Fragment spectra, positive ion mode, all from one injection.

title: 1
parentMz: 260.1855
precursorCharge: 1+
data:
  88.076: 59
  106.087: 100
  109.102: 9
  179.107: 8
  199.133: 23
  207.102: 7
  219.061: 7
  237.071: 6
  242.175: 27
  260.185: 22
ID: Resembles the [M+H]+ spectrum of a known compound (O=C(CCCCCCCCCO)N(CCO)CCO, m/z 276.2169); the precursor differs by -CH4. Likely C13H25NO4, observed as [M+H]+. The scaffold is a hypothesis. tR 258 s.
Peak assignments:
  88.076: C4H10NO+ (C9H16O3 lost)
  106.087: C4H12NO2+ (C9H14O2 lost)
  199.133: C11H19O3+ (C2H7NO lost)
  242.175: C13H24NO3+ (H2O lost)
  260.185: C13H26NO4+ (precursor)

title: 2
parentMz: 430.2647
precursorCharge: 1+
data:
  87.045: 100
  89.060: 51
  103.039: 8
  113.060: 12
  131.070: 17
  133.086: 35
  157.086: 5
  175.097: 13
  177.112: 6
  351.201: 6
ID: Likely formula C18H36O10 ([M+NH4]+, ion C18H40NO10+). tR 259 s.
Ranked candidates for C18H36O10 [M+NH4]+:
  COC(=O)CCOCCOCCOCCOCCOCCOCCOCCO, p=0.10
  O=C(O)CCCOCCOCCOCCOCCOCCOCCOCCO (in silico), p=0.06
  CC(=O)C(O)COCCOCCOCCOCCOCCOCCOCCO (in silico), p=0.03
  none of these, p=0.81
Peak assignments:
  87.045: C4H7O2+
  89.060: C4H9O2+
  103.039: C4H7O3+
  113.060: C6H9O2+
  131.070: C6H11O3+
  133.086: C6H13O3+
  157.086: C8H13O3+
  175.097: C8H15O4+
  177.112: C8H17O4+
  351.201: C16H31O8+ (C2H9NO2 lost)

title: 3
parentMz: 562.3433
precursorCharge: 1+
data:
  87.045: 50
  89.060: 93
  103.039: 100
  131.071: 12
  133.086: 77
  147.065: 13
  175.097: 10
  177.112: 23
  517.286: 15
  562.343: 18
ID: Likely formula C24H48O13 ([M+NH4]+, ion C24H52NO13+). tR 260 s.
Ranked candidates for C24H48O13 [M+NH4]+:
  CCOC(=O)COCCOCCOCCOCCOCCOCCOCCOCCOCCOCCO (in silico), p=0.19
  COC(=O)CCOCCOCCOCCOCCOCCOCCOCCOCCOCCOCCO, p=0.03
  none of these, p=0.78
Peak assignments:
  87.045: C4H7O2+
  89.060: C4H9O2+
  103.039: C4H7O3+
  131.071: C6H11O3+
  133.086: C6H13O3+
  147.065: C6H11O4+
  175.097: C8H15O4+
  177.112: C8H17O4+
  517.286: C22H45O13+ (C2H7N lost)
  562.343: C24H52NO13+ (precursor)

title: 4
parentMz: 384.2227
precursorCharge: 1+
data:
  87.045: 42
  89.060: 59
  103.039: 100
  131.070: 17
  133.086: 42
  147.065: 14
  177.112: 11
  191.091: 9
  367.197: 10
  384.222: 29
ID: Likely formula C16H30O9 ([M+NH4]+, ion C16H34NO9+). tR 261 s.
Ranked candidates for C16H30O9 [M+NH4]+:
  O=C1COCCOCCOCCOCCOCCOCCOCCO1 (in silico), p=0.19
  none of these, p=0.81
Peak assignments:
  87.045: C4H7O2+
  89.060: C4H9O2+
  103.039: C4H7O3+
  131.070: C6H11O3+
  133.086: C6H13O3+
  147.065: C6H11O4+
  177.112: C8H17O4+
  191.091: C8H15O5+ (C8H19NO4 lost)
  367.197: C16H31O9+ (NH3 lost)
  384.222: C16H34NO9+ (precursor)

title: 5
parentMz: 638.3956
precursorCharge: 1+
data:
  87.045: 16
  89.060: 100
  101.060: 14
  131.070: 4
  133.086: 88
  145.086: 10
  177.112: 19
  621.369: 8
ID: Likely formula C27H56O15 ([M+NH4]+, ion C27H60NO15+). tR 261 s.
Ranked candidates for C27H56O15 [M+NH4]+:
  OCCOCCOCCOCCOCCOCCOCCOCCOCCOCCOCCOCOCCOCCO, p=0.11
  OCCOCCOCCOCCOCCOCCOCC(O)COCCOCCOCCOCCOCCOCCO (in silico), p=0.10
  none of these, p=0.79
Peak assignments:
  87.045: C4H7O2+
  89.060: C4H9O2+
  101.060: C5H9O2+
  131.070: C6H11O3+
  133.086: C6H13O3+
  145.086: C7H13O3+
  177.112: C8H17O4+
  621.369: C27H57O15+ (NH3 lost)

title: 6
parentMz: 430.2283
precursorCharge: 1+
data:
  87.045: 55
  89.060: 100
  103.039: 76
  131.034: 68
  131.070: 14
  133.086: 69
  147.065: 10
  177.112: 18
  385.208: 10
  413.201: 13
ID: Likely formula C17H32O11 ([M+NH4]+, ion C17H36NO11+). Likely class: Carboxylic acids and derivatives. tR 262 s.
Peak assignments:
  87.045: C4H7O2+
  89.060: C4H9O2+
  103.039: C4H7O3+
  131.034: C5H7O4+
  131.070: C6H11O3+
  133.086: C6H13O3+
  147.065: C6H11O4+
  177.112: C8H17O4+
  385.208: C16H33O10+ (CH3NO lost)
  413.201: C17H33O11+ (NH3 lost)

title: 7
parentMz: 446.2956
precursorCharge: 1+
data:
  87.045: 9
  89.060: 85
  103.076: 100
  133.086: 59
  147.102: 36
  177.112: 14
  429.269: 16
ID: Likely formula C19H40O10 ([M+NH4]+, ion C19H44NO10+). tR 265 s.
Ranked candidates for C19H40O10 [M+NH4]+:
  nonaethylene glycol monomethyl ether, COCCOCCOCCOCCOCCOCCOCCOCCOCCO, p=0.50
  none of these, p=0.50
Peak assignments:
  87.045: C4H7O2+
  89.060: C4H9O2+
  103.076: C5H11O2+
  133.086: C6H13O3+
  147.102: C7H15O3+
  177.112: C8H17O4+
  429.269: C19H41O10+ (NH3 lost)

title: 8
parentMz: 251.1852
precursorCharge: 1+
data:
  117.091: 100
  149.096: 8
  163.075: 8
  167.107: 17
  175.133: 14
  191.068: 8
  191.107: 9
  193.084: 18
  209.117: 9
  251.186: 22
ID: Likely formula C12H26O5 ([M+H]+, ion C12H27O5+). Likely class: Organooxygen compounds. tR 268 s.
Ranked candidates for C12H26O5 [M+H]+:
  Tetrapropylene glycol, CC(O)COC(C)COC(C)COC(C)CO, p=0.16
  3-[3-[3-(3-hydroxypropoxy)propoxy]propoxy]propan-1-ol, OCCCOCCCOCCCOCCCO, p=0.07
  CC(O)COC(C)COCC(C)OCC(C)O, p=0.06
  CC(O)COCC(C)OC(C)COCC(C)O, p=0.04
  none of these, p=0.67
Peak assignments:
  117.091: C6H13O2+ (C6H14O3 lost)
  149.096: C10H13O+ (C2H14O4 lost)
  167.107: C10H15O2+ (C2H12O3 lost)
  175.133: C9H19O3+ (C3H8O2 lost)
  251.186: C12H27O5+ (precursor)

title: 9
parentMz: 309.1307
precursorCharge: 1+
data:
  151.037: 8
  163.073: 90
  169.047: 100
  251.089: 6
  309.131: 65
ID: Likely formula C14H22O6 ([M+Na]+, ion C14H22NaO6+). tR 268 s.
Peak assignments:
  151.037: C6H8NaO3+ (C8H14O3 lost)
  163.073: C8H12NaO2+ (C6H10O4 lost)
  169.047: C6H10NaO4+ (C8H12O2 lost)
  251.089: C11H16NaO5+ (C3H6O lost)
  309.131: C14H22NaO6+ (precursor)

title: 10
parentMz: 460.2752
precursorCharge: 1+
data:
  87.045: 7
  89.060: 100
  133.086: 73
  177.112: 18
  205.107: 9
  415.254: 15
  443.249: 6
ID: Likely formula C19H38O11 ([M+NH4]+, ion C19H42NO11+). Likely class: Carboxylic acids and derivatives. tR 268 s.
Ranked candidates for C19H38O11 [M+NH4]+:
  O=COCCOCCOCCOCCOCCOCCOCCOCCOCCO (in silico), p=0.18
  O=C(O)CCOCCOCCOCCOCCOCCOCCOCCOCCO, p=0.12
  none of these, p=0.70
Peak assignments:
  87.045: C4H7O2+
  89.060: C4H9O2+
  133.086: C6H13O3+
  177.112: C8H17O4+
  205.107: C9H17O5+
  415.254: C18H39O10+ (CH3NO lost)
  443.249: C19H39O11+ (NH3 lost)

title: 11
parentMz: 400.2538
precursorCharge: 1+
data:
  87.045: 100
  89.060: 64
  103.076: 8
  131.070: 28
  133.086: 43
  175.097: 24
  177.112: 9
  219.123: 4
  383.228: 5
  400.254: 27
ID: Likely formula C17H34O9 ([M+NH4]+, ion C17H38NO9+). tR 271 s.
Ranked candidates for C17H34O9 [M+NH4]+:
  COCCOCCOCCOCCOCCOCCOCCC(=O)OC, p=0.30
  none of these, p=0.70
Peak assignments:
  87.045: C4H7O2+
  89.060: C4H9O2+
  103.076: C5H11O2+
  131.070: C6H11O3+
  133.086: C6H13O3+
  175.097: C8H15O4+
  177.112: C8H17O4+
  219.123: C10H19O5+ (C7H19NO4 lost)
  383.228: C17H35O9+ (NH3 lost)
  400.254: C17H38NO9+ (precursor)

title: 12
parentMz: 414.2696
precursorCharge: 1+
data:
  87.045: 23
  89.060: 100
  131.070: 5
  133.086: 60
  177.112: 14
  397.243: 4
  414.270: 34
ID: Ion formula C18H40NO9+; adduct and structure open. tR 272 s.
Ranked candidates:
  C=COCCOCCOCCOCCOCCOCCOCCOCCO as [M+NH4]+, p=0.45
  NCCOCCOCCOCCOCCOCCOCCOCCOCCO as [M+H]+, p=0.21
  CCCC(=O)OCCOCCOCCOCCOCCOCCOCCO as [M+NH4]+, p=0.04
  none of these, p=0.30
Peak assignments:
  87.045: C4H7O2+
  89.060: C4H9O2+
  131.070: C6H11O3+
  133.086: C6H13O3+
  177.112: C8H17O4+
  397.243: C18H37O9+ (NH3 lost)
  414.270: C18H40NO9+ (precursor)

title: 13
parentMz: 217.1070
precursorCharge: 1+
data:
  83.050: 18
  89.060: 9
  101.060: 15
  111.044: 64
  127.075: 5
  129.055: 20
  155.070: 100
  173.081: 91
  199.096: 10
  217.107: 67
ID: Ion formula C10H17O5+; adduct and structure open. tR 272 s.
Peak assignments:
  83.050: C5H7O+ (C5H10O4 lost)
  89.060: C4H9O2+ (C6H8O3 lost)
  101.060: C5H9O2+ (C5H8O3 lost)
  111.044: C6H7O2+ (C4H10O3 lost)
  127.075: C7H11O2+ (C3H6O3 lost)
  129.055: C6H9O3+ (C4H8O2 lost)
  155.070: C8H11O3+ (C2H6O2 lost)
  173.081: C8H13O4+ (C2H4O lost)
  199.096: C10H15O4+ (H2O lost)
  217.107: C10H17O5+ (precursor)

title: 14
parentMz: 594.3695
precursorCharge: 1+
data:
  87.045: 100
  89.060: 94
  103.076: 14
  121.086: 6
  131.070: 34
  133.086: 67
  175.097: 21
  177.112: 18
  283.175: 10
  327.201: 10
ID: Likely formula C25H52O14 ([M+NH4]+, ion C25H56NO14+). tR 273 s.
Peak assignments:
  87.045: C4H7O2+
  89.060: C4H9O2+
  103.076: C5H11O2+
  121.086: C5H13O3+
  131.070: C6H11O3+
  133.086: C6H13O3+
  175.097: C8H15O4+
  177.112: C8H17O4+
  283.175: C12H27O7+
  327.201: C14H31O8+

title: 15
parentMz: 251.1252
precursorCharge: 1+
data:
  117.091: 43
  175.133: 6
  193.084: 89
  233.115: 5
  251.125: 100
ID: Likely formula C12H20O4 ([M+Na]+, ion C12H20NaO4+). tR 274 s.
Peak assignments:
  117.091: C6H13O2+ (C6H7NaO2 lost)
  175.133: C9H19O3+ (C3HNaO lost)
  193.084: C9H14NaO3+ (C3H6O lost)
  233.115: C12H18NaO3+ (H2O lost)
  251.125: C12H20NaO4+ (precursor)

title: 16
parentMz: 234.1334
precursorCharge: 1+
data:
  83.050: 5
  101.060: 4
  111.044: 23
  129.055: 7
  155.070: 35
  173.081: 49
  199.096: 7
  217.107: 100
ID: Ion formula C10H20NO5+; adduct and structure open. tR 275 s.
Peak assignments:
  83.050: C5H7O+ (C5H13NO4 lost)
  101.060: C5H9O2+ (C5H11NO3 lost)
  111.044: C6H7O2+ (C4H13NO3 lost)
  129.055: C6H9O3+ (C4H11NO2 lost)
  155.070: C8H11O3+ (C2H9NO2 lost)
  173.081: C8H13O4+ (C2H7NO lost)
  199.096: C10H15O4+ (H2O + NH3 lost)
  217.107: C10H17O5+ (NH3 lost)

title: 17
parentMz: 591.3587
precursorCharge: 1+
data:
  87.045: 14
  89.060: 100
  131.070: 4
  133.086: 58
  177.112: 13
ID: Level 2: HO-PEG13-OH | C26H54O14 | [M+H]+ | OCCOCCOCCOCCOCCOCCOCCOCCOCCOCCOCCOCCOCCO. tR 276 s.
Peak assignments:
  87.045: C4H7O2+
  89.060: C4H9O2+ from *CCOCCO
  131.070: C6H11O3+
  133.086: C6H13O3+ from *CCOCCOCCO
  177.112: C8H17O4+ from *CCOCCOCCOCCO

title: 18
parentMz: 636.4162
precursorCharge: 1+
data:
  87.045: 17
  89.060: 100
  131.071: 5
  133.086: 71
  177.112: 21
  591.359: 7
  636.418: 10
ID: Likely formula C28H58O14 ([M+NH4]+, ion C28H62NO14+). tR 276 s.
Ranked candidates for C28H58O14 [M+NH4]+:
  CCOCCOCCOCCOCCOCCOCCOCCOCCOCCOCCOCCOCCOCCO, p=0.19
  OCCOCCOCCOCCOCCOCCOCCCCOCCOCCOCCOCCOCCOCCO (in silico), p=0.13
  none of these, p=0.68
Peak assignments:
  87.045: C4H7O2+
  89.060: C4H9O2+
  131.071: C6H11O3+
  133.086: C6H13O3+
  177.112: C8H17O4+
  591.359: C26H55O14+ (C2H7N lost)
  636.418: C28H62NO14+ (precursor)

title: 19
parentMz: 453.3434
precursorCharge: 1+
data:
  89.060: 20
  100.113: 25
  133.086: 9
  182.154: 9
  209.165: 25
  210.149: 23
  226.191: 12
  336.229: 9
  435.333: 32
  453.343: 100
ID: Ion formula C24H45N4O4+; adduct and structure open. tR 282 s.
Peak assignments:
  100.113: C6H14N+
  182.154: C11H20NO+
  209.165: C12H21N2O+
  210.149: C12H20NO2+
  336.229: C18H30N3O3+ (C6H15NO lost)
  435.333: C24H43N4O3+ (H2O lost)
  453.343: C24H45N4O4+ (precursor)

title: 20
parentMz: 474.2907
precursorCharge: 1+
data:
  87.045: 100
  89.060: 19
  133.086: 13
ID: Likely formula C20H40O11 ([M+NH4]+, ion C20H44NO11+). tR 285 s.
Ranked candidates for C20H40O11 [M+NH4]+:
  CC(=O)OCCOCCOCCOCCOCCOCCOCCOCCOCCO (in silico), p=0.23
  none of these, p=0.77
Peak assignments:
  87.045: C4H7O2+
  89.060: C4H9O2+
  133.086: C6H13O3+

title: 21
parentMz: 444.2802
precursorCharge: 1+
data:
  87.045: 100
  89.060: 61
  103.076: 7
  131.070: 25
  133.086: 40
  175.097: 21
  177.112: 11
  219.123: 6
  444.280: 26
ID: Likely formula C19H38O10 ([M+NH4]+, ion C19H42NO10+). tR 286 s.
Ranked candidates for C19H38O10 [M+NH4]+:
  COCCOCCOCCOCCOCCOCCOCCOCCC(=O)OC, p=0.14
  OCCOCCOCCOCCOCCOCCOCCOCCOCC1CO1, p=0.05
  none of these, p=0.81
Peak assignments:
  87.045: C4H7O2+
  89.060: C4H9O2+
  103.076: C5H11O2+
  131.070: C6H11O3+
  133.086: C6H13O3+
  175.097: C8H15O4+
  177.112: C8H17O4+
  219.123: C10H19O5+
  444.280: C19H42NO10+ (precursor)

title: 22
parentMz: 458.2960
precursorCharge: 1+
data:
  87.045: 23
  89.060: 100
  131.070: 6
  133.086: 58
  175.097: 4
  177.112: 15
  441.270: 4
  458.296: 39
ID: Likely formula C20H40O10 ([M+NH4]+, ion C20H44NO10+). Likely class: Organooxygen compounds. tR 287 s.
Ranked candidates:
  1,4,7,10,13,16,19,22,25,28-decaoxacyclotriacontane, C1COCCOCCOCCOCCOCCOCCOCCOCCOCCO1 as [M+NH4]+, p=0.15
  NCCOCCOCCOCCOCCOCCOCCOCCOCCOCCO as [M+H]+, p=0.11
  C=COCCOCCOCCOCCOCCOCCOCCOCCOCCO as [M+NH4]+ (in silico), p=0.08
  none of these, p=0.66
Peak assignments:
  87.045: C4H7O2+
  89.060: C4H9O2+
  131.070: C6H11O3+
  133.086: C6H13O3+
  175.097: C8H15O4+
  177.112: C8H17O4+
  441.270: C20H41O10+ (NH3 lost)
  458.296: C20H44NO10+ (precursor)

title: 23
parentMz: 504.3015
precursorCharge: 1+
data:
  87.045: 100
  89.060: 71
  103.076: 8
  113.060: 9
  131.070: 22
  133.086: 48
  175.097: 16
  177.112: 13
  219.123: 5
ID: Likely formula C21H42O12 ([M+NH4]+, ion C21H46NO12+). tR 288 s.
Ranked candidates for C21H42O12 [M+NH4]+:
  O=C(O)CCOCCOCCOCCOCCOCCOCCOCCOCCOCCO, p=0.13
  COC(=O)COCCOCCOCCOCCOCCOCCOCCOCCOCCO, p=0.12
  none of these, p=0.75
Peak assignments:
  87.045: C4H7O2+
  89.060: C4H9O2+
  103.076: C5H11O2+
  113.060: C6H9O2+
  131.070: C6H11O3+
  133.086: C6H13O3+
  175.097: C8H15O4+
  177.112: C8H17O4+
  219.123: C10H19O5+

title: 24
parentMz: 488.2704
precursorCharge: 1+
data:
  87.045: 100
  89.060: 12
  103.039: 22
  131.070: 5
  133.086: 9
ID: Likely formula C20H38O12 ([M+NH4]+, ion C20H42NO12+). Likely class: Carboxylic acids and derivatives. tR 293 s.
Ranked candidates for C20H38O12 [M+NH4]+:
  CC(=O)OCCOCCOCCOCCOCCOCCOCCOCCOCC(=O)O, p=0.23
  COC(=O)CCOCCOCCOCCOCCOCCOCCOCCOCC(=O)O, p=0.13
  O=CCOCCOCCOCCOCCOCCOCCOCCOCCOCC(=O)O (in silico), p=0.05
  none of these, p=0.59
Peak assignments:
  87.045: C4H7O2+
  89.060: C4H9O2+
  103.039: C4H7O3+
  131.070: C6H11O3+
  133.086: C6H13O3+

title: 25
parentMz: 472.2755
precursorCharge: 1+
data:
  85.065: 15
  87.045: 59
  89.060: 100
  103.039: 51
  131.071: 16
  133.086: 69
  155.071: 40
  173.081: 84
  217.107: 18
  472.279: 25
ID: Likely formula C20H38O11 ([M+NH4]+, ion C20H42NO11+). tR 294 s.
Peak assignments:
  85.065: C5H9O+
  87.045: C4H7O2+
  89.060: C4H9O2+
  103.039: C4H7O3+
  131.071: C6H11O3+
  133.086: C6H13O3+
  155.071: C8H11O3+
  173.081: C8H13O4+
  217.107: C10H17O5+
  472.279: C20H42NO11+ (precursor)

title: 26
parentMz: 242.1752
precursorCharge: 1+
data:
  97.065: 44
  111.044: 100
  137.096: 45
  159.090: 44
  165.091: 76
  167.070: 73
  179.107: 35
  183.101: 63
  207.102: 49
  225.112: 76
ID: Ion formula C13H24NO3+; adduct and structure open. tR 295 s.
Peak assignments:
  97.065: C6H9O+ (C7H15NO2 lost)
  111.044: C6H7O2+ (C7H17NO lost)
  137.096: C9H13O+ (C4H11NO2 lost)
  165.091: C10H13O2+ (C3H11NO lost)
  179.107: C11H15O2+ (C2H9NO lost)

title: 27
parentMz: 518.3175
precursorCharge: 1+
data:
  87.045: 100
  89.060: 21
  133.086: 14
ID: Likely formula C22H44O12 ([M+NH4]+, ion C22H48NO12+). tR 296 s.
Ranked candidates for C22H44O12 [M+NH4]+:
  CC(=O)OCCOCCOCCOCCOCCOCCOCCOCCOCCOCCO (in silico), p=0.21
  COC(=O)CCOCCOCCOCCOCCOCCOCCOCCOCCOCCO, p=0.03
  none of these, p=0.76
Peak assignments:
  87.045: C4H7O2+
  89.060: C4H9O2+
  133.086: C6H13O3+

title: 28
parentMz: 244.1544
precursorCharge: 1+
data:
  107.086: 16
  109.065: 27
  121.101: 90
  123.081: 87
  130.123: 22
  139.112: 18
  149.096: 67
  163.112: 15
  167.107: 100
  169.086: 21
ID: Ion formula C12H22NO4+; adduct and structure open. tR 296 s.
Peak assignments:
  107.086: C8H11+ (C4H11NO4 lost)
  109.065: C7H9O+ (C5H13NO3 lost)
  121.101: C9H13+ (C3H9NO4 lost)
  139.112: C9H15O+ (C3H7NO3 lost)
  149.096: C10H13O+ (C2H9NO3 lost)
  163.112: C11H15O+ (CH7NO3 lost)
  167.107: C10H15O2+ (C2H7NO2 lost)
  169.086: C9H13O3+ (C3H9NO lost)

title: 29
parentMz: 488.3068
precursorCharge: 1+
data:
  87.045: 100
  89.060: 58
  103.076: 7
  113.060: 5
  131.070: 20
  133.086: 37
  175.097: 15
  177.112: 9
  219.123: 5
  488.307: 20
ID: Likely formula C21H42O11 ([M+NH4]+, ion C21H46NO11+). tR 298 s.
Ranked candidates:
  OCCOCCOCCOCCOCCOCCOCCOCCOCCOCC1CO1 as [M+NH4]+, p=0.12
  COCCOCCOCCOCCOCCOCCOCCOCCOCCC(=O)OC as [M+NH4]+, p=0.09
  NCOCCOCCOCCOCCOCCOCCOCCOCCOCCOCCO as [M+H]+, p=0.05
  none of these, p=0.74
Peak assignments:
  87.045: C4H7O2+
  89.060: C4H9O2+
  103.076: C5H11O2+
  113.060: C6H9O2+
  131.070: C6H11O3+
  133.086: C6H13O3+
  175.097: C8H15O4+
  177.112: C8H17O4+
  219.123: C10H19O5+
  488.307: C21H46NO11+ (precursor)

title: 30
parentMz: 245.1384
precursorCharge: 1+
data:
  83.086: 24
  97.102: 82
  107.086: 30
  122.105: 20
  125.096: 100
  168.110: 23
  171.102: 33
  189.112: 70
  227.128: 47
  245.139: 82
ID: Ion formula C12H21O5+; adduct and structure open. tR 298 s.
Peak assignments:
  83.086: C6H11+ (C6H10O5 lost)
  97.102: C7H13+ (C5H8O5 lost)
  107.086: C8H11+ (C4H10O5 lost)
  125.096: C8H13O+ (C4H8O4 lost)
  171.102: C9H15O3+ (C3H6O2 lost)
  189.112: C9H17O4+ (C3H4O lost)
  227.128: C12H19O4+ (H2O lost)
  245.139: C12H21O5+ (precursor)

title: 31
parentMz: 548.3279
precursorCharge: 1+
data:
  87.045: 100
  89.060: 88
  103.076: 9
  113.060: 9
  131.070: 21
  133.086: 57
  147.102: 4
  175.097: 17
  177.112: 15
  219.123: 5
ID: Likely formula C23H46O13 ([M+NH4]+, ion C23H50NO13+). tR 299 s.
Ranked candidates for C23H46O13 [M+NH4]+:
  O=C(O)CCOCCOCCOCCOCCOCCOCCOCCOCCOCCOCCO, p=0.20
  COC(=O)COCCOCCOCCOCCOCCOCCOCCOCCOCCOCCO, p=0.12
  O=COCCOCCOCCOCCOCCOCCOCCOCCOCCOCCOCCO (in silico), p=0.11
  none of these, p=0.57
Peak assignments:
  87.045: C4H7O2+
  89.060: C4H9O2+
  103.076: C5H11O2+
  113.060: C6H9O2+
  131.070: C6H11O3+
  133.086: C6H13O3+
  147.102: C7H15O3+
  175.097: C8H15O4+
  177.112: C8H17O4+
  219.123: C10H19O5+

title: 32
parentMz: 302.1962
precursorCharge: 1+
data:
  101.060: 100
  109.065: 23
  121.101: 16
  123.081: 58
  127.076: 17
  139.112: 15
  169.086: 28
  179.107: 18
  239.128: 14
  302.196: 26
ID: Likely formula C15H24O5 ([M+NH4]+, ion C15H28NO5+). tR 299 s.
Peak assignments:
  101.060: C5H9O2+
  109.065: C7H9O+ (C8H19NO4 lost)
  121.101: C9H13+ (C6H15NO5 lost)
  127.076: C7H11O2+ (C8H17NO3 lost)
  139.112: C9H15O+ (C6H13NO4 lost)
  169.086: C9H13O3+ (C6H15NO2 lost)
  239.128: C13H19O4+ (C2H9NO lost)
  302.196: C15H28NO5+ (precursor)

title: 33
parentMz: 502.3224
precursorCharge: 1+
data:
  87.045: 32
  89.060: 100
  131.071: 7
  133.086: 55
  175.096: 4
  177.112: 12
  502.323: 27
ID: Ion formula C22H48NO11+; adduct and structure open. tR 300 s.
Ranked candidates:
  NCCOCCOCCOCCOCCOCCOCCOCCOCCOCCOCCO as [M+H]+, p=0.14
  C=COCCOCCOCCOCCOCCOCCOCCOCCOCCOCCO as [M+NH4]+, p=0.14
  1,4,7,10,13,16,19,22,25,28,31-undecaoxacyclotritriacontane, C1COCCOCCOCCOCCOCCOCCOCCOCCOCCOCCO1 as [M+NH4]+, p=0.06
  CC(C)(C)OC(=O)COCCOCCOCCOCCOCCOCCOCCOCCO as [M+NH4]+, p=0.03
  none of these, p=0.63
Peak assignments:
  87.045: C4H7O2+
  89.060: C4H9O2+
  131.071: C6H11O3+
  133.086: C6H13O3+
  175.096: C8H15O4+
  177.112: C8H17O4+
  502.323: C22H48NO11+ (precursor)

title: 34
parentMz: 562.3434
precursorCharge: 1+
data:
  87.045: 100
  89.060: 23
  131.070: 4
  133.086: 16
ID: Likely formula C24H48O13 ([M+NH4]+, ion C24H52NO13+). tR 305 s.
Ranked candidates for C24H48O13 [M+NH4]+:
  CC(=O)OCCOCCOCCOCCOCCOCCOCCOCCOCCOCCOCCO (in silico), p=0.22
  none of these, p=0.78
Peak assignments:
  87.045: C4H7O2+
  89.060: C4H9O2+
  131.070: C6H11O3+
  133.086: C6H13O3+

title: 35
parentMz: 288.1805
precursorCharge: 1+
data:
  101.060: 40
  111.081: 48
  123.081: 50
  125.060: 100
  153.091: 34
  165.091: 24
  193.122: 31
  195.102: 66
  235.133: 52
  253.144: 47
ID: Ion formula C14H26NO5+; adduct and structure open. tR 306 s.
Peak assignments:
  101.060: C5H9O2+ (C9H17NO3 lost)
  111.081: C7H11O+ (C7H15NO4 lost)
  125.060: C7H9O2+ (C7H17NO3 lost)
  153.091: C9H13O2+ (C5H13NO3 lost)
  193.122: C12H17O2+ (C2H9NO3 lost)
  195.102: C11H15O3+ (C3H11NO2 lost)
  235.133: C14H19O3+ (2 H2O + NH3 lost)
  253.144: C14H21O4+ (H2O + NH3 lost)

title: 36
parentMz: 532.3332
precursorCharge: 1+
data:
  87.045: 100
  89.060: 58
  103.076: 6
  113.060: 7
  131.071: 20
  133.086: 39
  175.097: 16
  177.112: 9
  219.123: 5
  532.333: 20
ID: Likely formula C23H46O12 ([M+NH4]+, ion C23H50NO12+). tR 310 s.
Ranked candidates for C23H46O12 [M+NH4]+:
  CCOC(=O)CCOCCOCCOCCOCCOCCOCCOCCOCCOCCO, p=0.13
  OCCOCCOCCOCCOCCOCCOCCOCCOCCOCCOCC1CO1, p=0.09
  COCCOCCOCCOCCOCCOCCOCCOCCOCCOCCC(=O)OC, p=0.04
  none of these, p=0.74
Peak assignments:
  87.045: C4H7O2+
  89.060: C4H9O2+
  103.076: C5H11O2+
  113.060: C6H9O2+
  131.071: C6H11O3+
  133.086: C6H13O3+
  175.097: C8H15O4+
  177.112: C8H17O4+
  219.123: C10H19O5+
  532.333: C23H50NO12+ (precursor)

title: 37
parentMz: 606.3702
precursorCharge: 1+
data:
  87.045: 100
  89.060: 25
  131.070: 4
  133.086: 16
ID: Likely formula C26H52O14 ([M+NH4]+, ion C26H56NO14+). tR 314 s.
Ranked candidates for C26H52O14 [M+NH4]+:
  CC(=O)OCCOCCOCCOCCOCCOCCOCCOCCOCCOCCOCCOCCO (in silico), p=0.23
  none of these, p=0.77
Peak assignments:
  87.045: C4H7O2+
  89.060: C4H9O2+
  131.070: C6H11O3+
  133.086: C6H13O3+

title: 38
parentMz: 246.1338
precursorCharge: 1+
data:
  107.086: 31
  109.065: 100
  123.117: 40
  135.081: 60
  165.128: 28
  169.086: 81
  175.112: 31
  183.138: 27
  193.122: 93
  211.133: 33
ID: Likely formula C11H16O5 ([M+NH4]+, ion C11H20NO5+). tR 315 s.
Peak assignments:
  107.086: C8H11+ (C3H9NO5 lost)
  109.065: C7H9O+ (C4H11NO4 lost)
  123.117: C9H15+ (C2H5NO5 lost)
  135.081: C9H11O+ (C2H9NO4 lost)
  169.086: C9H13O3+ (C2H7NO2 lost)

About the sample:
Acquired on: Q Exactive
Study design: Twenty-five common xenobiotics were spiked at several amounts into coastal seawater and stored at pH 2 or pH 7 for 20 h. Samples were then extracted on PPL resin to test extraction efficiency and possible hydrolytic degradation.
Run details: run type: blank
Data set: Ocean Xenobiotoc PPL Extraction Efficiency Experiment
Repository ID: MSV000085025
